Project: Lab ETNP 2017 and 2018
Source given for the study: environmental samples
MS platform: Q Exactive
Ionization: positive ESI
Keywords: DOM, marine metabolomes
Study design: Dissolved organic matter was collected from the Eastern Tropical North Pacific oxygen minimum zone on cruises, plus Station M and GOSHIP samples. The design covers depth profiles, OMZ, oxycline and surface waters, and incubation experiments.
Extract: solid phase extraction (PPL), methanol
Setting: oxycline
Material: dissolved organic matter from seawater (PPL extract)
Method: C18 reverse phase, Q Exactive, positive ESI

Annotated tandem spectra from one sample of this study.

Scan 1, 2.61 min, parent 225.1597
82.065	1	C5H8N+ loss of C7H13NO2
84.045	1	C4H6NO+ loss of C8H15NO
96.044	2	C5H6NO+ loss of C7H15NO
96.081	9	C6H10N+ loss of C6H11NO2
101.950	1
113.964	1
114.091	1	C6H12NO+ loss of C6H9NO
114.128	5	C7H16N+ loss of C5H5NO2
124.112	2	C8H14N+ loss of C4H7NO2
125.071	1	C6H9N2O+ loss of C6H12O
152.107	12	C9H14NO+ loss of C3H7NO
159.969	1
164.144	1	C11H18N+ loss of CH3NO2
169.133	7	C9H17N2O+ loss of C3H4O
179.154	3	C11H19N2+ loss of CH2O2
181.134	12	C10H17N2O+ loss of C2H4O
189.139	2	C12H17N2+ loss of 2 H2O
193.097	1
197.165	4	C11H21N2O+ loss of CO
207.149	3	C12H19N2O+ loss of H2O
208.133	1	C12H18NO2+ loss of NH3
225.160	100	C12H21N2O2+ (precursor)
C12H21N2O2+; most likely C12H20N2O2 as [M+H]+. No structure assigned.

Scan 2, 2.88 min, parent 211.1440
84.081	100	C5H10N+ loss of C6H9NO2
100.076	7	C5H10NO+ loss of C6H9NO
193.134	43	C11H17N2O+ loss of H2O
194.117	9	C11H16NO2+ loss of NH3
211.144	41	C11H19N2O2+ (precursor)
The ion is C11H19N2O2+.
Structure candidates for C11H18N2O2 [M+H]+, most likely first: 3-(piperidine-2-carbonyl)piperidin-2-one, O=C1NCCCC1C(=O)C1CCCCN1, p=15%; 3-[[(Z)-4-oxopent-2-en-2-yl]amino]azepan-2-one, CC(=O)C=C(C)NC1CCCCNC1=O, p=6%; 3-(2-oxopiperidin-1-yl)azepan-2-one, O=C1NCCCCC1N1CCCCC1=O, p=5%; other, p=74%

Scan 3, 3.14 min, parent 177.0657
104.049	3	C7H6N+ loss of C2H3NO2
131.060	7	C8H7N2+ loss of CH2O2
135.055	27	C7H7N2O+ loss of C2H2O
159.055	57	C9H7N2O+ loss of H2O
177.066	100	C9H9N2O2+ (precursor)
C9H9N2O2+; most likely C9H8N2O2 as [M+H]+. No structure assigned.

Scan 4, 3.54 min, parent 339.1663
162.103	10	C9H12N3+ loss of C6H11NO5
188.082	17	C10H10N3O+ loss of C5H13NO4
278.150	9	C14H20N3O3+ loss of CH3NO2
296.160	4	C14H22N3O4+ loss of HNCO
322.140	100	C15H20N3O5+ loss of NH3
339.168	18	C15H23N4O5+ (precursor)
C15H23N4O5+; most likely C15H22N4O5 as [M+H]+. No structure assigned.
Structure candidates for C15H22N4O5 [M+H]+, most likely first: Cc1cc2nc(NC(N)=O)n(CC(O)C(O)C(O)CO)c2cc1C (in silico), p=14%; other, p=86%

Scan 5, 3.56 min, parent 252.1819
193.134	100	C11H17N2O+ loss of CH5N3
221.071	4
235.155	11	C12H19N4O+ loss of NH3
252.181	60	C12H22N5O+ (precursor)
C12H22N5O+; most likely C12H21N5O as [M+H]+. No structure assigned.
Structure candidates for C12H21N5O [M+H]+, most likely first: Arglecin, CC(C)Cc1ncc(CCCNC(=N)N)[nH]c1=O, p=19%; CC(C)C1C(=O)C(CCCNC(=N)N)=NC=C1N, p=8%; C=C1NC(CCCN=C(N)N)C(=O)N2CCCC12 (in silico), p=3%; other, p=70%

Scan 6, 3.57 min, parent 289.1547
96.081	6	C6H10N+ loss of C10H11NO3
124.076	9	C7H10NO+ loss of C9H11NO2
150.091	100	C9H12NO+ loss of C7H9NO2
200.143	5	C14H18N+ loss of C2H3NO3
246.149	6	C15H20NO2+ loss of HNCO
271.144	10	C16H19N2O2+ loss of H2O
289.155	61	C16H21N2O3+ (precursor)
The ion is C16H21N2O3+.

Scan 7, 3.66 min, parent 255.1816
83.049	13	C5H7O+ loss of C7H16N4O
113.107	17	C6H13N2+ loss of C6H10N2O2
114.091	19	C6H12NO+ loss of C6H11N3O
114.102	11	C5H12N3+ loss of C7H11NO2
115.087	6	C5H11N2O+ loss of C7H12N2O
155.129	8	C7H15N4+ loss of C5H8O2
156.113	36	C7H14N3O+ loss of C5H9NO
173.140	100	C7H17N4O+ loss of C5H6O
255.182	58	C12H23N4O2+ (precursor)
C12H23N4O2+; most likely C12H22N4O2 as [M+H]+. No structure assigned.

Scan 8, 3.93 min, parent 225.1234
123.080	4	C8H11O+ loss of C3H6N2O2
124.076	100	C7H10NO+ loss of C4H7NO2
138.091	7	C8H12NO+ loss of C3H5NO2
182.118	73	C10H16NO2+ loss of HNCO
208.097	8	C11H14NO3+ loss of NH3
225.124	26	C11H17N2O3+ (precursor)
C11H17N2O3+; most likely C11H16N2O3 as [M+H]+. No structure assigned.
Structure candidates for C11H16N2O3 [M+H]+, most likely first: Butalbital, C=CCC1(CC(C)C)C(=O)NC(=O)NC1=O, p=8%; 6-(2-oxopropyl)-1,3-diazaspiro[4.5]decane-2,4-dione, CC(=O)CC1CCCCC12NC(=O)NC2=O, p=4%; other, p=88%

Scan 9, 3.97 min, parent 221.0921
177.102	100	C10H13N2O+ loss of CO2
189.102	14
221.093	22	C11H13N2O3+ (precursor)
C11H13N2O3+; most likely C11H12N2O3 as [M+H]+. No structure assigned.

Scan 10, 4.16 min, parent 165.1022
124.076	75	C7H10NO+ loss of C2H3N
147.092	100	C9H11N2+ loss of H2O
152.071	49
165.102	54	C9H13N2O+ (precursor)
The ion is C9H13N2O+. Likely class: Pyridines and derivatives.

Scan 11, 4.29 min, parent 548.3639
87.044	6	C4H7O2+
89.060	100	C4H9O2+
133.086	59	C6H13O3+
177.113	11	C8H17O4+
199.073	6
392.398	6
C24H54NO12+; most likely C24H50O12 as [M+NH4]+. No structure assigned. Likely class: Organooxygen compounds.
Structure candidates for C24H50O12 [M+NH4]+, most likely first: CCOCCOCCOCCOCCOCCOCCOCCOCCOCCOCCOCCO (in silico), p=13%; other, p=87%

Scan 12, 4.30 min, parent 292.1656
122.060	9	C7H8NO+ loss of C8H14N2O2
159.117	4	C12H15+ loss of C3H7N3O3
188.107	6	C12H14NO+ loss of C3H8N2O2
190.123	5	C12H16NO+ loss of C3H6N2O2
202.123	4	C13H16NO+ loss of C2H6N2O2
204.138	13	C13H18NO+ loss of C2H4N2O2
230.118	29	C14H16NO2+ loss of CH6N2O
232.133	9	C14H18NO2+ loss of CH4N2O
275.139	100	C15H19N2O3+ loss of NH3
The ion is C15H22N3O3+.
